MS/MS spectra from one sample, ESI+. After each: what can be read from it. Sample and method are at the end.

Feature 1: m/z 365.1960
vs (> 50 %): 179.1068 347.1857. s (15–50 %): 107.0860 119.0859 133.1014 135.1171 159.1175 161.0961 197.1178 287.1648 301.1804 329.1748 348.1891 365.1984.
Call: Likely formula C20H28O6 ([M+H]+, ion C20H29O6+). Elutes at 8.3 min.
Peak formulas, by exact mass: 365.1984 C20H29O6+ (precursor) | 347.1857 C20H27O5+ (H2O lost) | 329.1748 C20H25O4+ (2 H2O lost) | 301.1804 C19H25O3+ (CH2O2 + H2O lost) | 287.1648 C18H23O3+ (C2H6O3 lost) | 197.1178 C11H17O3+ | 179.1068 C11H15O2+ | 161.0961 C11H13O+ | 159.1175 C12H15+ | 135.1171 C10H15+ | 119.0859 C9H11+ | 107.0860 C8H11+

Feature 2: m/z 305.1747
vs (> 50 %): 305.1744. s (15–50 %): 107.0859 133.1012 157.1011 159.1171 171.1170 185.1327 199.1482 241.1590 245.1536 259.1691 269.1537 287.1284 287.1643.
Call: Ion formula C18H25O4+; adduct and structure open. Elutes at 8.4 min.
Peak formulas, by exact mass: 305.1744 C18H25O4+ (precursor) | 287.1643 C18H23O3+ (H2O lost) | 269.1537 C18H21O2+ (2 H2O lost) | 259.1691 C17H23O2+ (CH2O2 lost) | 245.1536 C16H21O2+ (C2H4O2 lost) | 241.1590 C17H21O+ (CH2O2 + H2O lost) | 199.1482 C15H19+ | 185.1327 C14H17+ | 171.1170 C13H15+ | 159.1171 C12H15+ | 157.1011 C12H13+ | 107.0859 C8H11+

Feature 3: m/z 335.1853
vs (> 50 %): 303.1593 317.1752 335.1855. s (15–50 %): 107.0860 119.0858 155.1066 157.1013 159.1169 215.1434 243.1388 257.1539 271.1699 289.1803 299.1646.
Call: Ion formula C19H27O5+; adduct and structure open. Elutes at 8.4 min.
Peak formulas, by exact mass: 335.1855 C19H27O5+ (precursor) | 317.1752 C19H25O4+ (H2O lost) | 303.1593 C18H23O4+ (CH4O lost) | 299.1646 C19H23O3+ (2 H2O lost) | 289.1803 C18H25O3+ (CH2O2 lost) | 271.1699 C18H23O2+ (CH2O2 + H2O lost) | 257.1539 C17H21O2+ (C2H6O3 lost) | 243.1388 C16H19O2+ (C3H8O3 lost) | 215.1434 C15H19O+ | 159.1169 C12H15+ | 157.1013 C12H13+ | 155.1066 C9H15O2+ | 119.0858 C9H11+ | 107.0860 C8H11+

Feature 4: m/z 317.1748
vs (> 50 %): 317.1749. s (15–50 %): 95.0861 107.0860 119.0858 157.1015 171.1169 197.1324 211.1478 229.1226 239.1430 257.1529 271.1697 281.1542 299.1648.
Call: Ion formula C19H25O4+; adduct and structure open. Elutes at 8.4 min.
Peak formulas, by exact mass: 317.1749 C19H25O4+ (precursor) | 299.1648 C19H23O3+ (H2O lost) | 281.1542 C19H21O2+ (2 H2O lost) | 271.1697 C18H23O2+ (CH2O2 lost) | 239.1430 C17H19O+ (C2H6O3 lost) | 229.1226 C15H17O2+ (C4H8O2 lost) | 211.1478 C16H19+ | 197.1324 C15H17+ | 171.1169 C13H15+ | 157.1015 C12H13+ | 119.0858 C9H11+ | 107.0860 C8H11+ | 95.0861 C7H11+

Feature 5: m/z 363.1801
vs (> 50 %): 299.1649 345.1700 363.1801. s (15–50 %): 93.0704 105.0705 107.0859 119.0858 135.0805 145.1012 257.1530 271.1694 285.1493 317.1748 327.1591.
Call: Likely formula C20H26O6 ([M+H]+, ion C20H27O6+). Elutes at 8.4 min.
Peak formulas, by exact mass: 363.1801 C20H27O6+ (precursor) | 345.1700 C20H25O5+ (H2O lost) | 327.1591 C20H23O4+ (2 H2O lost) | 317.1748 C19H25O4+ (CH2O2 lost) | 299.1649 C19H23O3+ (CH2O2 + H2O lost) | 285.1493 C18H21O3+ (C2H6O3 lost) | 271.1694 C18H23O2+ (C2H4O4 lost) | 135.0805 C9H11O+ | 119.0858 C9H11+ | 107.0859 C8H11+ | 105.0705 C8H9+ | 93.0704 C7H9+

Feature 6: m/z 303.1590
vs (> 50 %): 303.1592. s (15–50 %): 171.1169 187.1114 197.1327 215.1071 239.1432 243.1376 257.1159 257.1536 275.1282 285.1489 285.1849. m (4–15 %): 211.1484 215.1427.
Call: Ion formula C18H23O4+; adduct and structure open. Elutes at 8.4 min.
Peak formulas, by exact mass: 303.1592 C18H23O4+ (precursor) | 285.1489 C18H21O3+ (H2O lost) | 275.1282 C16H19O4+ (C2H4 lost) | 257.1536 C17H21O2+ (CH2O2 lost) | 239.1432 C17H19O+ (CH2O2 + H2O lost) | 215.1427 C15H19O+ (C3H4O3 lost) | 215.1071 C14H15O2+ (C4H8O2 lost) | 211.1484 C16H19+ (C2H4O4 lost) | 197.1327 C15H17+ | 187.1114 C13H15O+ | 171.1169 C13H15+

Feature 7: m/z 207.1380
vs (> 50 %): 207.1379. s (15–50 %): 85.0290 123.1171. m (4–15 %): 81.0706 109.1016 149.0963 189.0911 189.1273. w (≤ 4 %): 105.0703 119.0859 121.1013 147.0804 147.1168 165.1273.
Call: Ion formula C13H19O2+; adduct and structure open. Elutes at 8.4 min.
Peak formulas, by exact mass: 207.1379 C13H19O2+ (precursor) | 189.1273 C13H17O+ (H2O lost) | 165.1273 C11H17O+ (C2H2O lost) | 149.0963 C10H13O+ (C3H6O lost) | 147.1168 C11H15+ (C2H4O2 lost) | 147.0804 C10H11O+ (C3H8O lost) | 123.1171 C9H15+ (C4H4O2 lost) | 121.1013 C9H13+ (C4H6O2 lost) | 119.0859 C9H11+ (C4H8O2 lost) | 109.1016 C8H13+ (C5H6O2 lost) | 105.0703 C8H9+ | 85.0290 C4H5O2+ | 81.0706 C6H9+

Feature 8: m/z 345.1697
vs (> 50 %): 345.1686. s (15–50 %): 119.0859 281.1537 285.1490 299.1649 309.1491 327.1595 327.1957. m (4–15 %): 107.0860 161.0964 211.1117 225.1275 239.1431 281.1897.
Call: Ion formula C20H25O5+; adduct and structure open. Elutes at 8.4 min.
Peak formulas, by exact mass: 345.1686 C20H25O5+ (precursor) | 327.1595 C20H23O4+ (H2O lost) | 309.1491 C20H21O3+ (2 H2O lost) | 299.1649 C19H23O3+ (CH2O2 lost) | 285.1490 C18H21O3+ (C2H4O2 lost) | 281.1537 C19H21O2+ (CH2O2 + H2O lost) | 239.1431 C17H19O+ | 225.1275 C16H17O+ | 211.1117 C15H15O+ | 161.0964 C11H13O+ | 119.0859 C9H11+ | 107.0860 C8H11+

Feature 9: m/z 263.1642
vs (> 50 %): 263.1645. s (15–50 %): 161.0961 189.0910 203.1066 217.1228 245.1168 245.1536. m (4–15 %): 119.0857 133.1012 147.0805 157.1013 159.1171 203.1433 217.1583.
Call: Level 3: related to the [M+H-H2O]+ ion of artemisinin, CC1CCC2C(C)C(=O)OC3OC4(C)CCC1C32OO4, with +CH2 -O (-1.9793 Da). That gives C16H23O3+. The link is tentative. Elutes at 8.4 min.
Peak formulas, by exact mass: 263.1645 C16H23O3+ (precursor) | 245.1536 C16H21O2+ (H2O lost) | 217.1583 C15H21O+ (CH2O2 lost) | 203.1433 C14H19O+ (C2H4O2 lost) | 189.0910 C12H13O2+ (C4H10O lost) | 161.0961 C11H13O+ | 159.1171 C12H15+ | 157.1013 C12H13+ | 147.0805 C10H11O+ | 119.0857 C9H11+

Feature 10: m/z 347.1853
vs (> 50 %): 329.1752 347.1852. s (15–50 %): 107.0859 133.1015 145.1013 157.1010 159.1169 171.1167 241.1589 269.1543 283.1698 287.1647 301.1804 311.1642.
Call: Ion formula C20H27O5+; adduct and structure open. Elutes at 8.4 min.
Peak formulas, by exact mass: 347.1852 C20H27O5+ (precursor) | 329.1752 C20H25O4+ (H2O lost) | 311.1642 C20H23O3+ (2 H2O lost) | 301.1804 C19H25O3+ (CH2O2 lost) | 287.1647 C18H23O3+ (C2H4O2 lost) | 283.1698 C19H23O2+ (CH2O2 + H2O lost) | 269.1543 C18H21O2+ (C2H6O3 lost) | 241.1589 C17H21O+ | 171.1167 C13H15+ | 159.1169 C12H15+ | 157.1010 C12H13+ | 107.0859 C8H11+

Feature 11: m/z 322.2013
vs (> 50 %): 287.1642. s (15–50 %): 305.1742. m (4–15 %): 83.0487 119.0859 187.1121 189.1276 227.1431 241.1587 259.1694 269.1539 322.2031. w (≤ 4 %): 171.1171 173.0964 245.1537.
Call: Likely formula C18H24O4 ([M+NH4]+, ion C18H28NO4+). Elutes at 8.4 min.
Candidates for C18H24O4 [M+NH4]+, with the chance of each: CC1=CC(=O)C(C)(CCC(=O)O)C2C3CC4CC12CC4(C)O3: 14% | CC(C=CC1(O)C(C)=C(C2CC2)C(=O)CC1(C)C)=CC(=O)O: 13% | C=CCC1=C(C)C(O)(C=CC(C)=CC(=O)O)C(C)(C)CC1=O: 6% | CC12CCC34CC3(CC(=O)O)C(=O)CCC4C1(C)CCC2=O: 6% | not listed: 61%
Peak formulas, by exact mass: 322.2031 C18H28NO4+ (precursor) | 287.1642 C18H23O3+ (H2O + NH3 lost) | 269.1539 C18H21O2+ (2 H2O + NH3 lost) | 259.1694 C17H23O2+ (CH5NO2 lost) | 241.1587 C17H21O+ (CH7NO3 lost) | 227.1431 C16H19O+ (C2H9NO3 lost) | 189.1276 C13H17O+ | 187.1121 C13H15O+ | 119.0859 C9H11+ | 83.0487 C5H7O+

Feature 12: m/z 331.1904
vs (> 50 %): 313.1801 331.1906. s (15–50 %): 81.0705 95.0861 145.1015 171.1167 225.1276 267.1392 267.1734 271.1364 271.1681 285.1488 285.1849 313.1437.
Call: Ion formula C20H27O4+; adduct and structure open. Elutes at 8.5 min.
Peak formulas, by exact mass: 331.1906 C20H27O4+ (precursor) | 313.1801 C20H25O3+ (H2O lost) | 285.1849 C19H25O2+ (CH2O2 lost) | 285.1488 C18H21O3+ (C2H6O lost) | 267.1392 C18H19O2+ (C2H8O2 lost) | 225.1276 C16H17O+ | 171.1167 C13H15+ | 95.0861 C7H11+ | 81.0705 C6H9+

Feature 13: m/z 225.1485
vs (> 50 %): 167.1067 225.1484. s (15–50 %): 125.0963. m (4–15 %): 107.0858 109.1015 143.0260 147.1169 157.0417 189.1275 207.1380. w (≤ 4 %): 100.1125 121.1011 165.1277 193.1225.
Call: Ion formula C13H21O3+; adduct and structure open. Elutes at 8.5 min.
Peak formulas, by exact mass: 225.1484 C13H21O3+ (precursor) | 207.1380 C13H19O2+ (H2O lost) | 193.1225 C12H17O2+ (CH4O lost) | 189.1275 C13H17O+ (2 H2O lost) | 167.1067 C10H15O2+ (C3H6O lost) | 165.1277 C11H17O+ (C2H4O2 lost) | 147.1169 C11H15+ (C2H6O3 lost) | 125.0963 C8H13O+ | 121.1011 C9H13+ | 109.1015 C8H13+ | 107.0858 C8H11+

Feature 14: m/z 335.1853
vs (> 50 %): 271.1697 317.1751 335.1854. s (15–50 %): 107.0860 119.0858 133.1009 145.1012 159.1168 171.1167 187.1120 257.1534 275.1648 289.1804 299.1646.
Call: Ion formula C19H27O5+; adduct and structure open. Elutes at 8.5 min.
Peak formulas, by exact mass: 335.1854 C19H27O5+ (precursor) | 317.1751 C19H25O4+ (H2O lost) | 299.1646 C19H23O3+ (2 H2O lost) | 289.1804 C18H25O3+ (CH2O2 lost) | 275.1648 C17H23O3+ (C2H4O2 lost) | 271.1697 C18H23O2+ (CH2O2 + H2O lost) | 257.1534 C17H21O2+ (C2H6O3 lost) | 187.1120 C13H15O+ | 171.1167 C13H15+ | 159.1168 C12H15+ | 119.0858 C9H11+ | 107.0860 C8H11+

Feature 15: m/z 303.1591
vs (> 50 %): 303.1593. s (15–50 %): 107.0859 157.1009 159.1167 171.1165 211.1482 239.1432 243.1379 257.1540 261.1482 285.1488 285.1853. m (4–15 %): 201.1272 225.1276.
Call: Ion formula C18H23O4+; adduct and structure open. Elutes at 8.5 min.
Peak formulas, by exact mass: 303.1593 C18H23O4+ (precursor) | 285.1488 C18H21O3+ (H2O lost) | 257.1540 C17H21O2+ (CH2O2 lost) | 243.1379 C16H19O2+ (C2H4O2 lost) | 239.1432 C17H19O+ (CH2O2 + H2O lost) | 225.1276 C16H17O+ (C2H6O3 lost) | 211.1482 C16H19+ (C2H4O4 lost) | 201.1272 C14H17O+ | 171.1165 C13H15+ | 159.1167 C12H15+ | 157.1009 C12H13+ | 107.0859 C8H11+

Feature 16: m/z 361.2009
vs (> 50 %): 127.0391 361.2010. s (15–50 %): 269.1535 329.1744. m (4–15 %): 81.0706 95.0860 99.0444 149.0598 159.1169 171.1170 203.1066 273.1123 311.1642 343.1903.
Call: Ion formula C21H29O5+; adduct and structure open. Elutes at 8.5 min.
Peak formulas, by exact mass: 361.2010 C21H29O5+ (precursor) | 343.1903 C21H27O4+ (H2O lost) | 311.1642 C20H23O3+ (CH6O2 lost) | 273.1123 C16H17O4+ (C5H12O lost) | 269.1535 C18H21O2+ (C3H8O3 lost) | 203.1066 C13H15O2+ | 171.1170 C13H15+ | 159.1169 C12H15+ | 149.0598 C9H9O2+ | 127.0391 C6H7O3+ | 99.0444 C5H7O2+ | 95.0860 C7H11+ | 81.0706 C6H9+

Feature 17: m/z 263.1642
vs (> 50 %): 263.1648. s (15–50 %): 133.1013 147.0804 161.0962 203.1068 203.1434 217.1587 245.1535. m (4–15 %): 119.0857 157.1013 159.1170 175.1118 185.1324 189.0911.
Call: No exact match. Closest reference: artemisinin, CC1CCC2C(C)C(=O)OC3OC4(C)CCC1C32OO4 ([M+H-H2O]+ 265.1434), shifted by -1.9793 (+CH2 -O). Ion formula C16H23O3+. The scaffold is a hypothesis. Elutes at 8.5 min.
Peak formulas, by exact mass: 263.1648 C16H23O3+ (precursor) | 245.1535 C16H21O2+ (H2O lost) | 217.1587 C15H21O+ (CH2O2 lost) | 203.1434 C14H19O+ (C2H4O2 lost) | 189.0911 C12H13O2+ (C4H10O lost) | 185.1324 C14H17+ (C2H6O3 lost) | 175.1118 C12H15O+ (C4H8O2 lost) | 161.0962 C11H13O+ | 159.1170 C12H15+ | 157.1013 C12H13+ | 147.0804 C10H11O+ | 119.0857 C9H11+

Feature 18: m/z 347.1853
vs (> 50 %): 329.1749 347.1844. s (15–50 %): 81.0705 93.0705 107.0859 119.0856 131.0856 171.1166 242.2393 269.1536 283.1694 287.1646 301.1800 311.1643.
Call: Ion formula C20H27O5+; adduct and structure open. Elutes at 8.5 min.
Peak formulas, by exact mass: 347.1844 C20H27O5+ (precursor) | 329.1749 C20H25O4+ (H2O lost) | 311.1643 C20H23O3+ (2 H2O lost) | 301.1800 C19H25O3+ (CH2O2 lost) | 287.1646 C18H23O3+ (C2H4O2 lost) | 283.1694 C19H23O2+ (CH2O2 + H2O lost) | 269.1536 C18H21O2+ (C2H6O3 lost) | 171.1166 C13H15+ | 131.0856 C10H11+ | 119.0856 C9H11+ | 107.0859 C8H11+ | 93.0705 C7H9+ | 81.0705 C6H9+

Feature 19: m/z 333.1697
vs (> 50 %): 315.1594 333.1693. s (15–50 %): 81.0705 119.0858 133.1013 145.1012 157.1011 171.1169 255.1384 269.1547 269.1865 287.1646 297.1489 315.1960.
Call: Ion formula C19H25O5+; adduct and structure open. Elutes at 8.5 min.
Peak formulas, by exact mass: 333.1693 C19H25O5+ (precursor) | 315.1594 C19H23O4+ (H2O lost) | 297.1489 C19H21O3+ (2 H2O lost) | 287.1646 C18H23O3+ (CH2O2 lost) | 269.1547 C18H21O2+ (CH2O2 + H2O lost) | 255.1384 C17H19O2+ (C2H6O3 lost) | 171.1169 C13H15+ | 157.1011 C12H13+ | 119.0858 C9H11+ | 81.0705 C6H9+

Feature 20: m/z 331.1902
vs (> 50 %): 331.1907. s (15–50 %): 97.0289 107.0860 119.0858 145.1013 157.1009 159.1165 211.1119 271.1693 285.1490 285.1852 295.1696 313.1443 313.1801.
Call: Ion formula C20H27O4+; adduct and structure open. Elutes at 8.6 min.
Peak formulas, by exact mass: 331.1907 C20H27O4+ (precursor) | 313.1801 C20H25O3+ (H2O lost) | 295.1696 C20H23O2+ (2 H2O lost) | 285.1852 C19H25O2+ (CH2O2 lost) | 285.1490 C18H21O3+ (C2H6O lost) | 271.1693 C18H23O2+ (C2H4O2 lost) | 211.1119 C15H15O+ | 159.1165 C12H15+ | 157.1009 C12H13+ | 119.0858 C9H11+ | 107.0860 C8H11+ | 97.0289 C5H5O2+

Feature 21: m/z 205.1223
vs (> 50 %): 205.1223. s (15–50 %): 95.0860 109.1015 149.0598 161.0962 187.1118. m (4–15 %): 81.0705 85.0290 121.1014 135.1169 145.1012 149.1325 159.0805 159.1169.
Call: Ion formula C13H17O2+; adduct and structure open. Elutes at 8.6 min.
Peak formulas, by exact mass: 205.1223 C13H17O2+ (precursor) | 187.1118 C13H15O+ (H2O lost) | 161.0962 C11H13O+ (C2H4O lost) | 159.1169 C12H15+ (CH2O2 lost) | 159.0805 C11H11O+ (C2H6O lost) | 149.1325 C11H17+ (C2O2 lost) | 149.0598 C9H9O2+ (C4H8 lost) | 135.1169 C10H15+ (C3H2O2 lost) | 121.1014 C9H13+ (C4H4O2 lost) | 109.1015 C8H13+ (C5H4O2 lost) | 95.0860 C7H11+ | 85.0290 C4H5O2+ | 81.0705 C6H9+

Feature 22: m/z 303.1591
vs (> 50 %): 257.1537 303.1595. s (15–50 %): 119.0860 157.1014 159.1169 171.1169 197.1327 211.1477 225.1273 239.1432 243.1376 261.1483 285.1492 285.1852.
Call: Ion formula C18H23O4+; adduct and structure open. Elutes at 8.6 min.
Peak formulas, by exact mass: 303.1595 C18H23O4+ (precursor) | 285.1492 C18H21O3+ (H2O lost) | 261.1483 C16H21O3+ (C2H2O lost) | 257.1537 C17H21O2+ (CH2O2 lost) | 239.1432 C17H19O+ (CH2O2 + H2O lost) | 225.1273 C16H17O+ (C2H6O3 lost) | 197.1327 C15H17+ | 171.1169 C13H15+ | 159.1169 C12H15+ | 157.1014 C12H13+ | 119.0860 C9H11+

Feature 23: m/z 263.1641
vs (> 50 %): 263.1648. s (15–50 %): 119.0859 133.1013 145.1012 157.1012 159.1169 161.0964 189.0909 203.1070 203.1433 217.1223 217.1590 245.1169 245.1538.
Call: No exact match. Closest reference: Damsin, C=C1C(=O)OC2C1CCC(C)C1CCC(=O)C12C ([M+H]+ 249.1485), shifted by +14.0157 (+CH2). Formula C16H22O3, [M+H]+. Suggests one more CH2 (methylated form or homolog). The scaffold is a hypothesis. Elutes at 8.6 min.
Peak formulas, by exact mass: 263.1648 C16H23O3+ (precursor) | 245.1538 C16H21O2+ (H2O lost) | 217.1590 C15H21O+ (CH2O2 lost) | 203.1433 C14H19O+ (C2H4O2 lost) | 203.1070 C13H15O2+ (C3H8O lost) | 189.0909 C12H13O2+ (C4H10O lost) | 161.0964 C11H13O+ | 159.1169 C12H15+ | 157.1012 C12H13+ | 119.0859 C9H11+

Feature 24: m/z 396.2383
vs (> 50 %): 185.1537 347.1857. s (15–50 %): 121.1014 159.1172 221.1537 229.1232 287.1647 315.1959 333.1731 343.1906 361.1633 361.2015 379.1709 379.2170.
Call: Likely formula C21H30O6 ([M+NH4]+, ion C21H34NO6+). Elutes at 8.6 min.
Peak formulas, by exact mass: 361.2015 C21H29O5+ (H2O + NH3 lost) | 347.1857 C20H27O5+ (CH7NO lost) | 343.1906 C21H27O4+ (2 H2O + NH3 lost) | 315.1959 C20H27O3+ (CH7NO3 lost) | 287.1647 C18H23O3+ | 221.1537 C14H21O2+ | 185.1537 C11H21O2+ | 159.1172 C12H15+ | 121.1014 C9H13+

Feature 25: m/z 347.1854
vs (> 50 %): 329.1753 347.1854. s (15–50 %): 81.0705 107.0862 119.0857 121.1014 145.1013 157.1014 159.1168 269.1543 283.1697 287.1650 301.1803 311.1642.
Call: Ion formula C20H27O5+; adduct and structure open. Elutes at 8.6 min.
Peak formulas, by exact mass: 347.1854 C20H27O5+ (precursor) | 329.1753 C20H25O4+ (H2O lost) | 311.1642 C20H23O3+ (2 H2O lost) | 301.1803 C19H25O3+ (CH2O2 lost) | 287.1650 C18H23O3+ (C2H4O2 lost) | 283.1697 C19H23O2+ (CH2O2 + H2O lost) | 269.1543 C18H21O2+ (C2H6O3 lost) | 159.1168 C12H15+ | 157.1014 C12H13+ | 121.1014 C9H13+ | 119.0857 C9H11+ | 107.0862 C8H11+ | 81.0705 C6H9+

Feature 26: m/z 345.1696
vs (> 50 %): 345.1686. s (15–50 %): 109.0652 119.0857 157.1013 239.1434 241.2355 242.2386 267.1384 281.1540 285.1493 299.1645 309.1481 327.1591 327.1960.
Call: Ion formula C20H25O5+; adduct and structure open. Elutes at 8.6 min.
Peak formulas, by exact mass: 345.1686 C20H25O5+ (precursor) | 327.1591 C20H23O4+ (H2O lost) | 299.1645 C19H23O3+ (CH2O2 lost) | 285.1493 C18H21O3+ (C2H4O2 lost) | 281.1540 C19H21O2+ (CH2O2 + H2O lost) | 267.1384 C18H19O2+ (C2H6O3 lost) | 239.1434 C17H19O+ | 157.1013 C12H13+ | 119.0857 C9H11+ | 109.0652 C7H9O+

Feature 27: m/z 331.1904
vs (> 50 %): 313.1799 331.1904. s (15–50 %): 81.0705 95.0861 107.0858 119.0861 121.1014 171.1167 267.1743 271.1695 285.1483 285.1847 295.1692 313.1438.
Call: Ion formula C20H27O4+; adduct and structure open. Elutes at 8.7 min.
Peak formulas, by exact mass: 331.1904 C20H27O4+ (precursor) | 313.1799 C20H25O3+ (H2O lost) | 295.1692 C20H23O2+ (2 H2O lost) | 285.1847 C19H25O2+ (CH2O2 lost) | 285.1483 C18H21O3+ (C2H6O lost) | 271.1695 C18H23O2+ (C2H4O2 lost) | 267.1743 C19H23O+ (CH2O2 + H2O lost) | 171.1167 C13H15+ | 121.1014 C9H13+ | 119.0861 C9H11+ | 107.0858 C8H11+ | 95.0861 C7H11+ | 81.0705 C6H9+

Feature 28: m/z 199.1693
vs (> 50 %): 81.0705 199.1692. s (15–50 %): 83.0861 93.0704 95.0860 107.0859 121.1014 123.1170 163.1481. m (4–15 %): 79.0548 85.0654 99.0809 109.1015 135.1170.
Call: Ion formula C12H23O2+; adduct and structure open. Elutes at 8.7 min.
Peak formulas, by exact mass: 199.1692 C12H23O2+ (precursor) | 163.1481 C12H19+ (2 H2O lost) | 135.1170 C10H15+ (C2H8O2 lost) | 123.1170 C9H15+ (C3H8O2 lost) | 121.1014 C9H13+ (C3H10O2 lost) | 109.1015 C8H13+ (C4H10O2 lost) | 107.0859 C8H11+ (C4H12O2 lost) | 99.0809 C6H11O+ | 95.0860 C7H11+ | 93.0704 C7H9+ | 85.0654 C5H9O+ | 83.0861 C6H11+ | 81.0705 C6H9+ | 79.0548 C6H7+

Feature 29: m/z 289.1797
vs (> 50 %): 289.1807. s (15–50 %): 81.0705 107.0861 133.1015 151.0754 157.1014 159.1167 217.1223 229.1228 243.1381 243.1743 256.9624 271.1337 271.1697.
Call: Ion formula C18H25O3+; adduct and structure open. Elutes at 8.7 min.
Candidates for C18H24O3 [M+H]+, with the chance of each: CC1CCC2C3=C1C(=O)OC3C1(C)CC(O)C=C1CC2C: 14% | not listed: 86%
Peak formulas, by exact mass: 289.1807 C18H25O3+ (precursor) | 271.1697 C18H23O2+ (H2O lost) | 243.1743 C17H23O+ (CH2O2 lost) | 243.1381 C16H19O2+ (C2H6O lost) | 229.1228 C15H17O2+ (C3H8O lost) | 217.1223 C14H17O2+ (C4H8O lost) | 159.1167 C12H15+ | 157.1014 C12H13+ | 151.0754 C9H11O2+ | 107.0861 C8H11+ | 81.0705 C6H9+

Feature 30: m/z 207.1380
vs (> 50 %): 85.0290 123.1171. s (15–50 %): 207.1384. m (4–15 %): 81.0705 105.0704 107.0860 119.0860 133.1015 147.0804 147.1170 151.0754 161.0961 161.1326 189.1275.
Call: Ion formula C13H19O2+; adduct and structure open. Elutes at 8.7 min.
Peak formulas, by exact mass: 207.1384 C13H19O2+ (precursor) | 189.1275 C13H17O+ (H2O lost) | 161.1326 C12H17+ (CH2O2 lost) | 161.0961 C11H13O+ (C2H6O lost) | 151.0754 C9H11O2+ (C4H8 lost) | 147.1170 C11H15+ (C2H4O2 lost) | 147.0804 C10H11O+ (C3H8O lost) | 123.1171 C9H15+ (C4H4O2 lost) | 119.0860 C9H11+ (C4H8O2 lost) | 107.0860 C8H11+ | 105.0704 C8H9+ | 85.0290 C4H5O2+ | 81.0705 C6H9+

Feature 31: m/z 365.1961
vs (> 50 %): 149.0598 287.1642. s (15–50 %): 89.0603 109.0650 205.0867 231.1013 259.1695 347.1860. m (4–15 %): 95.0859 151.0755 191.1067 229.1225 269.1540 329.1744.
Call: Ion formula C20H29O6+; adduct and structure open. Elutes at 8.7 min.
Peak formulas, by exact mass: 347.1860 C20H27O5+ (H2O lost) | 287.1642 C18H23O3+ (C2H6O3 lost) | 269.1540 C18H21O2+ (C2H8O4 lost) | 259.1695 C17H23O2+ | 231.1013 C14H15O3+ | 229.1225 C15H17O2+ | 205.0867 C12H13O3+ | 191.1067 C12H15O2+ | 151.0755 C9H11O2+ | 149.0598 C9H9O2+ | 109.0650 C7H9O+ | 95.0859 C7H11+ | 89.0603 C4H9O2+

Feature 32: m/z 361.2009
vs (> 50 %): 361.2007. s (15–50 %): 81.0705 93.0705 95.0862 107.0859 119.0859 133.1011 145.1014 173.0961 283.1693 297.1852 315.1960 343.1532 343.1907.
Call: Ion formula C21H29O5+; adduct and structure open. Elutes at 8.7 min.
Peak formulas, by exact mass: 361.2007 C21H29O5+ (precursor) | 343.1907 C21H27O4+ (H2O lost) | 315.1960 C20H27O3+ (CH2O2 lost) | 297.1852 C20H25O2+ (CH2O2 + H2O lost) | 283.1693 C19H23O2+ (C2H6O3 lost) | 173.0961 C12H13O+ | 119.0859 C9H11+ | 107.0859 C8H11+ | 95.0862 C7H11+ | 93.0705 C7H9+ | 81.0705 C6H9+

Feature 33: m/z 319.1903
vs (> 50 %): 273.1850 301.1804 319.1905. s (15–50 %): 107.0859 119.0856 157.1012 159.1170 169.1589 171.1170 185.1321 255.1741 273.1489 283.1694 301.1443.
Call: Ion formula C19H27O4+; adduct and structure open. Elutes at 8.7 min.
Peak formulas, by exact mass: 319.1905 C19H27O4+ (precursor) | 301.1804 C19H25O3+ (H2O lost) | 283.1694 C19H23O2+ (2 H2O lost) | 273.1850 C18H25O2+ (CH2O2 lost) | 273.1489 C17H21O3+ (C2H6O lost) | 255.1741 C18H23O+ (CH2O2 + H2O lost) | 185.1321 C14H17+ | 171.1170 C13H15+ | 169.1589 C11H21O+ | 159.1170 C12H15+ | 157.1012 C12H13+ | 119.0856 C9H11+ | 107.0859 C8H11+

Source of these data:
Source given for the study: environmental samples
Mass spectrometer: Q Exactive
Preparation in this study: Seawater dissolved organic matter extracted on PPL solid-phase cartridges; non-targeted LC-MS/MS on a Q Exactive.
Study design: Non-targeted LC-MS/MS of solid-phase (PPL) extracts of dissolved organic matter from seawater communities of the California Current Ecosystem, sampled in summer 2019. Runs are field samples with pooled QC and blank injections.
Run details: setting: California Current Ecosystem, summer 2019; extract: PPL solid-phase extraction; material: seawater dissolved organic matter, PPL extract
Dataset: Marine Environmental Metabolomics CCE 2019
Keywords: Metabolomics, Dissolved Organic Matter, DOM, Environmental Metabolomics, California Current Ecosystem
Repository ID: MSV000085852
